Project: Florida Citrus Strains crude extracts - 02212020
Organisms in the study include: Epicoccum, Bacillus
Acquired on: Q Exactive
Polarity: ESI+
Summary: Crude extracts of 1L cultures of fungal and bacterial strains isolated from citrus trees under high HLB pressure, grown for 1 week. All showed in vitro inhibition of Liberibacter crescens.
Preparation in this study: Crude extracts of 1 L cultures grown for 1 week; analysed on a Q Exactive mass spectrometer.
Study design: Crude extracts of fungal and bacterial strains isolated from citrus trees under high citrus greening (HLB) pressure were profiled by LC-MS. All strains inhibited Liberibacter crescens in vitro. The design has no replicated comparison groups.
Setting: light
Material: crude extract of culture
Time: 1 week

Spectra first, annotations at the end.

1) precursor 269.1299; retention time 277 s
strong (>30%): 224.108 [C15H14NO+] 196.113 [C14H14N+]
medium (5-30%): 269.129 [C16H17N2O2+ precursor] 241.134 [C15H17N2O+] 213.139 [C14H17N2+] 198.130 [C14H16N+] 183.105 181.089 [C13H11N+•] 177.089 163.073
2) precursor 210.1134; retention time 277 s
strong (>30%): 182.118 [C10H16NO2+] 164.108 [C10H14NO+] 136.076 [C8H10NO+]
medium (5-30%): 150.092 [C9H12NO+] 96.082 [C6H10N+] 87.045 [C4H7O2+]
weak (<5%): 210.113 [C11H16NO3+ precursor]
3) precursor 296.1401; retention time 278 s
strong (>30%): 296.139 [C17H18N3O2+ precursor] 182.061 [C12H8NO+] 144.081 [C10H10N+]
medium (5-30%): 279.208 268.145 [C16H18N3O+] 199.087 [C12H11N2O+] 171.092 [C11H11N2+] 156.081 [C11H10N+] 154.066 [C11H8N+] 130.066 [C9H8N+]
4) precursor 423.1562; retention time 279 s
strong (>30%): 405.146 [C23H21N2O5+] 286.108 [C16H16NO4+] 163.073
medium (5-30%): 387.135 [C23H19N2O4+] 347.140 [C21H19N2O3+] 289.098 [C18H13N2O2+] 240.103 [C15H14NO2+] 207.100 177.089 160.076 [C10H10NO+]
5) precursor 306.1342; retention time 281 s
strong (>30%): 160.076 [C10H10NO+] 129.055 [C6H9O3+] 101.061 [C5H9O2+]
medium (5-30%): 274.108 [C15H16NO4+] 246.077 [C13H12NO4+] 178.087 [C10H12NO2+] 132.081 [C9H10N+] 113.060 [C6H9O2+]
weak (<5%): 306.135 [C16H20NO5+ precursor] 256.098
6) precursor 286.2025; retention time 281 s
strong (>30%): 269.175 [C15H25O4+] 251.165 [C15H23O3+] 245.130 233.154 [C15H21O2+] 215.144 [C15H19O+] 197.133 [C15H17+] 123.117 [C9H15+] 107.086 [C8H11+] 105.071 [C8H9+] 101.061 [C5H9O2+]
7) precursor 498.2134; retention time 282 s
strong (>30%): 358.166 [C20H24NO5+] 284.093 [C16H14NO4+] 242.082 [C14H12NO3+]
medium (5-30%): 498.212 [C27H32NO8+ precursor] 462.193 [C27H28NO6+] 376.177 [C20H26NO6+] 298.145 [C18H20NO3+] 248.057 [C12H10NO5+] 180.066 [C9H10NO3+] 126.019 [C5H4NO3+]
8) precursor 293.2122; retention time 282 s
strong (>30%): 175.149 [C13H19+] 161.133 [C12H17+] 159.117 [C12H15+] 133.102 [C10H13+] 125.097 [C8H13O+] 121.102 [C9H13+] 119.086 [C9H11+] 107.086 [C8H11+] 95.086 [C7H11+] 93.071 [C7H9+]
9) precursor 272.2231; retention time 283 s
strong (>30%): 121.066 [C8H9O+]
medium (5-30%): 244.134 237.150 226.123 219.139 117.092 [C6H13O2+] 107.086 [C8H11+] 105.071 [C8H9+] 93.071 [C7H9+] 89.061
10) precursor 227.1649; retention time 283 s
strong (>30%): 209.154 [C13H21O2+] 191.144 [C13H19O+] 173.133 [C13H17+] 151.112 [C10H15O+] 149.133 [C11H17+] 133.102 [C10H13+] 121.102 [C9H13+] 107.086 [C8H11+]
medium (5-30%): 93.071 [C7H9+] 85.066 [C5H9O+]
11) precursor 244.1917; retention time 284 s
strong (>30%): 209.154 [C13H21O2+] 191.144 [C13H19O+] 173.133 [C13H17+] 151.112 [C10H15O+] 149.133 [C11H17+] 133.102 [C10H13+] 121.102 [C9H13+]
medium (5-30%): 107.086 [C8H11+] 93.071 [C7H9+] 85.066 [C5H9O+]
12) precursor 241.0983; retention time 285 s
strong (>30%): 241.098 [C14H13N2O2+ precursor] 223.087 [C14H11N2O+] 211.087 [C13H11N2O+]
medium (5-30%): 195.150 185.072 [C11H9N2O+] 129.103 82.066 [C5H8N+]
weak (<5%): 223.145 213.067 [C12H9N2O2+] 93.071
13) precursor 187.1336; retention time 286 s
strong (>30%): 109.102 [C8H13+]
medium (5-30%): 169.123 [C10H17O2+] 151.112 [C10H15O+] 127.112 [C8H15O+] 123.117 [C9H15+] 107.086 [C8H11+]
weak (<5%): 141.128 133.102 113.060 [C6H9O2+] 81.071
14) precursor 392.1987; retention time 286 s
strong (>30%): 245.129 [C14H17N2O2+] 190.087 [C11H12NO2+] 186.092 [C12H12NO+] 172.076 [C11H10NO+] 144.081 [C10H10N+] 130.066 [C9H8N+]
medium (5-30%): 201.103 [C12H13N2O+] 198.092 [C13H12NO+] 158.097 [C11H12N+] 118.066 [C8H8N+]
15) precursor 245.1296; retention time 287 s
strong (>30%): 245.129 [C14H17N2O2+ precursor] 186.092 [C12H12NO+] 181.098 [C9H13N2O2+] 158.097 [C11H12N+] 120.081 [C8H10N+]
medium (5-30%): 227.119 [C14H15N2O+] 217.134 [C13H17N2O+] 168.081 [C12H10N+] 154.074 [C7H10N2O2+•] 98.061 [C5H8NO+]
16) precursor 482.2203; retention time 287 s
strong (>30%): 464.209 [C27H30NO6+] 107.050 [C7H7O+]
medium (5-30%): 482.217 [C27H32NO7+ precursor] 446.197 420.219 [C26H30NO4+] 322.145 [C20H20NO3+] 296.166 [C19H22NO2+] 250.072 [C12H12NO5+] 248.056 [C12H10NO5+] 173.133 [C13H17+]
17) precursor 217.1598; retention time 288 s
strong (>30%): 217.159 [C15H21O+ precursor] 173.084 164.078 159.117 [C12H15+] 155.073 147.118 [C11H15+] 145.102 [C11H13+] 107.086 [C8H11+] 100.040
medium (5-30%): 133.102 [C10H13+]
18) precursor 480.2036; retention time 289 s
strong (>30%): 480.203 [C27H30NO7+ precursor] 248.056 [C12H10NO5+]
medium (5-30%): 462.193 [C27H28NO6+] 444.182 [C27H26NO5+] 402.171 [C25H24NO4+] 374.176 [C24H24NO3+] 230.082 [C13H12NO3+] 216.066 [C12H10NO3+] 204.066 [C11H10NO3+] 189.128 [C13H17O+]
19) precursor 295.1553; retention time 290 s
strong (>30%): 161.097 [C11H13O+] 149.097 [C10H13O+] 133.102 [C10H13+] 131.086 [C10H11+] 121.102 [C9H13+] 121.065 [C8H9O+] 107.086 [C8H11+] 105.071 [C8H9+] 99.045 [C5H7O2+] 93.071 [C7H9+]
20) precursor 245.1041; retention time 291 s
strong (>30%): 203.082 [C11H11N2O2+] 202.098 [C11H12N3O+] 175.087 [C10H11N2O+]
medium (5-30%): 228.078 [C12H10N3O2+] 181.098 157.076 [C10H9N2+] 120.082 [C8H10N+] 98.061 [C5H8NO+]
weak (<5%): 159.092 [C10H11N2+] 154.074

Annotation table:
1 (269.1299): Likely formula C16H16N2O2 ([M+H]+, ion C16H17N2O2+).
2 (210.1134): Composition C11H16NO3+; not identified further.
3 (296.1401): Likely formula C17H17N3O2 ([M+H]+, ion C17H18N3O2+).
Candidates for C17H17N3O2 [M+H]+, with the chance of each: O=C1C2Cc3c([nH]c4ccccc34)CN2C(=O)C2CCCN12, p=48%; Cc1[nH]c2ccccc2c1C=C1NC(=O)C2CCCN2C1=O, p=5%; O=C1C2Cc3c([nH]c4ccccc34)CN2C(=O)CN1C1CC1, p=4%; none of these, p=43%
4 (423.1562): Likely formula C23H22N2O6 ([M+H]+, ion C23H23N2O6+).
Candidates for C23H22N2O6 [M+H]+, with the chance of each: Aminoansamycin F, CC1C(=O)NC2=CC(=O)C=C(C2=O)C(Nc2ccccc2C(=O)O)CC=CC=CC1O, p=18%; none of these, p=82%
5 (306.1342): Likely formula C16H19NO5 ([M+H]+, ion C16H20NO5+).
6 (286.2025): Composition C15H28NO4+; not identified further.
7 (498.2134): Likely formula C27H31NO8 ([M+H]+, ion C27H32NO8+).
8 (293.2122): Likely formula C18H28O3 ([M+H]+, ion C18H29O3+).
9 (272.2231): Likely formula C15H26O3 ([M+NH4]+, ion C15H30NO3+).
10 (227.1649): Likely formula C13H22O3 ([M+H]+, ion C13H23O3+).
11 (244.1917): Likely formula C13H22O3 ([M+NH4]+, ion C13H26NO3+).
12 (241.0983): Likely formula C14H12N2O2 ([M+H]+, ion C14H13N2O2+).
Candidates for C14H12N2O2 [M+H]+, with the chance of each: 3-hydroxy-1-(9H-pyrido[3,4-b]indol-1-yl)propan-1-one, O=C(CCO)c1nccc2c1[nH]c1ccccc12 (in silico), p=21%; none of these, p=79%
13 (187.1336): Likely formula C10H18O3 ([M+H]+, ion C10H19O3+).
14 (392.1987): Likely formula C23H25N3O3 ([M+H]+, ion C23H26N3O3+).
Candidates for C23H25N3O3 [M+H]+, with the chance of each: Colletotryptin D, CC(=O)NCCc1c(C(c2c[nH]c3ccccc23)C(O)CO)[nH]c2ccccc12, p=50%; none of these, p=50%
15 (245.1296): Composition C14H17N2O2+; not identified further.
16 (482.2203): Composition C27H32NO7+; not identified further.
17 (217.1598): Composition C15H21O+; not identified further.
18 (480.2036): Composition C27H30NO7+; not identified further.
19 (295.1553): Composition C16H23O5+; not identified further.
20 (245.1041): Likely formula C12H12N4O2 ([M+H]+, ion C12H13N4O2+).
Candidates for C12H12N4O2 [M+H]+, with the chance of each: Cc1cc2ncc(C(=O)NC(N)=O)nc2cc1C (in silico), p=19%; none of these, p=81%
